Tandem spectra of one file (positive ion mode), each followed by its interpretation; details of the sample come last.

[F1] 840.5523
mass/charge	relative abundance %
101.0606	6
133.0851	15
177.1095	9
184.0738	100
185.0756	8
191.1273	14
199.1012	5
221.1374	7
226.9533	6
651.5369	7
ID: Level 4: C49H79NO8P+. tR 8.7 min.
Peaks:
  191.1273: C9H19O4+
  101.0606: C5H9O2+

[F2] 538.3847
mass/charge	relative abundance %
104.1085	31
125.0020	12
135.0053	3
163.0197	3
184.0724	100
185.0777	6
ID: Fragments are those of a lysophosphatidylcholine. Mass fits LPC 19:0, C27H56NO7P, as [M+H]+. tR 7.6 min.

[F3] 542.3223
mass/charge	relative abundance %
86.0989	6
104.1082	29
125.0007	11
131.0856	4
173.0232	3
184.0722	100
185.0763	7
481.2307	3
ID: lysophosphatidylcholine; LPC 20:5; C28H48NO7P; [M+H]+. tR 6.1 min.
Peaks:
  125.0007: C2H6O4P+
  104.1082: C5H14NO+

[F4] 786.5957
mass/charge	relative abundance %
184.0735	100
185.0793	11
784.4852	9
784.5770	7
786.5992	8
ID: Fragments are those of a phosphatidylcholine. Mass fits PC 36:2, C44H84NO8P, as [M+H]+. tR 13.2 min.

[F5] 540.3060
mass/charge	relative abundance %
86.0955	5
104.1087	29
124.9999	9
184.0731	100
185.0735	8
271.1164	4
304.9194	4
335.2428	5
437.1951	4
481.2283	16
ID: Ion formula C26H48NNaO7P+; adduct and structure open. Class: Glycerophospholipids. Estimated probability 0.99. tR 6.2 min.
Peaks:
  86.0955: C5H12N+

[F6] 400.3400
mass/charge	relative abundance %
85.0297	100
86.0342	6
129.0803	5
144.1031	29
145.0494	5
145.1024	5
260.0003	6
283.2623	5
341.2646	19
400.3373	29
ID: Ion formula C23H46NO4+; adduct and structure open. Estimated probability 1.00. tR 7.3 min.
Peaks:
  283.2623: C18H35O2+
  145.1024: C11H13+
  145.0494: C6H9O4+
  144.1031: C7H14NO2+
  85.0297: C4H5O2+

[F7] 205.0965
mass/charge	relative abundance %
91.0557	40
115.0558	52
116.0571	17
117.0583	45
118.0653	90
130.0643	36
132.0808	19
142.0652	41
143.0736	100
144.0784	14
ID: Ion C11H13N2O2+, likely [M+H]+ of C11H12N2O2; structure open. Estimated probability 0.86. tR 2.3 min.
Ranked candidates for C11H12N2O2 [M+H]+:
  Tryptophan, NC(Cc1c[nH]c2ccccc12)C(=O)O (16%)
  not listed (84%)
Peaks:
  143.0736: C10H9N+•
  142.0652: C10H8N+ loss of CH5NO2
  132.0808: C9H10N+ loss of C2H3NO2
  130.0643: C9H8N+ loss of C2H5NO2
  118.0653: C8H8N+ loss of C3H5NO2
  117.0583: C8H7N+•

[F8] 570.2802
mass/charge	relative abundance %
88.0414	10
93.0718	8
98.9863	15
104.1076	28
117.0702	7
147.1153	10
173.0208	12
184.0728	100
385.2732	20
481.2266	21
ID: Ion C28H45NO9P+, likely [M+H]+ of C28H44NO9P; structure open. Estimated probability 0.91. tR 6.5 min.
Peaks:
  481.2266: C24H36NO7P+•
  173.0208: C3H10O6P+
  117.0702: C9H9+
  104.1076: C5H14NO+

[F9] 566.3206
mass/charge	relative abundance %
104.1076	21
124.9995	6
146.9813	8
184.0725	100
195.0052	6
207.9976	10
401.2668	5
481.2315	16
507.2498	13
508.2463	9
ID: Ion formula C28H50NNaO7P+; adduct and structure open. Estimated probability 1.00. tR 6.5 min.
Peaks:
  508.2463: C24H40NNaO7P+ loss of C4H10
  507.2498: C25H41NaO7P+ loss of C3H9N
  481.2315: C23H39NaO7P+ loss of C5H11N
  207.9976: C3H8NNaO6P+
  146.9813: C2H5NaO4P+
  104.1076: C5H14NO+

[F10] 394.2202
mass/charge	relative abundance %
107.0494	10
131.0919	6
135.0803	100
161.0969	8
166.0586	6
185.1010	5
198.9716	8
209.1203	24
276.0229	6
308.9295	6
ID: Ion formula C21H32NO6+; adduct and structure open. Estimated probability 1.00. tR 4.5 min.
Peaks:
  209.1203: C15H15N+•
  161.0969: C11H13O+
  135.0803: C9H11O+
  107.0494: C7H7O+

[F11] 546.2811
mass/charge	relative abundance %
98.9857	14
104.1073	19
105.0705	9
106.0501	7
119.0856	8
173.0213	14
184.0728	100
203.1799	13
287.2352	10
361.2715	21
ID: Ion C26H45NO9P+, likely [M+H]+ of C26H44NO9P; structure open. Estimated probability 0.94. tR 6.5 min.
Peaks:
  361.2715: C23H37O3+
  287.2352: C20H31O+
  203.1799: C15H23+
  173.0213: C3H10O6P+
  119.0856: C9H11+
  106.0501: C3H8NO3+
  105.0705: C8H9+
  104.1073: C5H14NO+

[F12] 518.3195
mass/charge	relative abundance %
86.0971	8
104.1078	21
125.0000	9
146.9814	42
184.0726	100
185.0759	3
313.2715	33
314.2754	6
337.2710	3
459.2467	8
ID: Ion formula C24H50NNaO7P+; adduct and structure open. Class: Glycerophospholipids. Estimated probability 1.00. tR 6.5 min.
Peaks:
  459.2467: C21H41NaO7P+ loss of C3H9N
  146.9814: C2H5NaO4P+
  104.1078: C5H14NO+
  86.0971: C5H12N+

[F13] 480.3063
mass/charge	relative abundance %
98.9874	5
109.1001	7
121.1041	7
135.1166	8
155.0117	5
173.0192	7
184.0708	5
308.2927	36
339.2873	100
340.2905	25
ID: Ion formula C23H47NO7P+; adduct and structure open. Class: Glycerophospholipids. Estimated probability 1.00. tR 6.7 min.
Peaks:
  339.2873: C21H39O3+
  155.0117: C3H8O5P+
  135.1166: C10H15+

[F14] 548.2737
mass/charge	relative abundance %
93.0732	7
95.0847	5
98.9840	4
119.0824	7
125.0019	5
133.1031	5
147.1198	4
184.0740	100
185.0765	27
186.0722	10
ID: Ion formula C27H44NNaO7P+; adduct and structure open. This ion alone may not settle the call. Estimated probability 0.91. tR 6.3 min.
Peaks:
  95.0847: C7H11+

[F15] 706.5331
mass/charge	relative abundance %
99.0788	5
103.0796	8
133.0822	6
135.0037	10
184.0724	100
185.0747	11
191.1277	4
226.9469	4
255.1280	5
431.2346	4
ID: phosphatidylcholine; PC 30:0; C38H76NO8P; [M+H]+. Sum composition; the individual chains are not resolved. tR 9.2 min.

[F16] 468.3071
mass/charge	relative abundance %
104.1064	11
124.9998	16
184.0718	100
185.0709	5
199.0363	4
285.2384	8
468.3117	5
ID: [M+H]+ of LPC 14:0, C22H46NO7P (rule-based lipid annotation). The spectrum gives chain length, not branching or attachment site. tR 6.0 min.
Peaks:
  468.3117: precursor
  124.9998: C2H6O4P+
  104.1064: C5H14NO+

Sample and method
Source: Mus musculus
Instrument: maXis 4G
Sample metadata: treatment: glycocholic acid gavage; material: blood; extract: methanol-water (7:3)
Title: Bile acids gavage experiment
Tags: bile acids, mice
Repository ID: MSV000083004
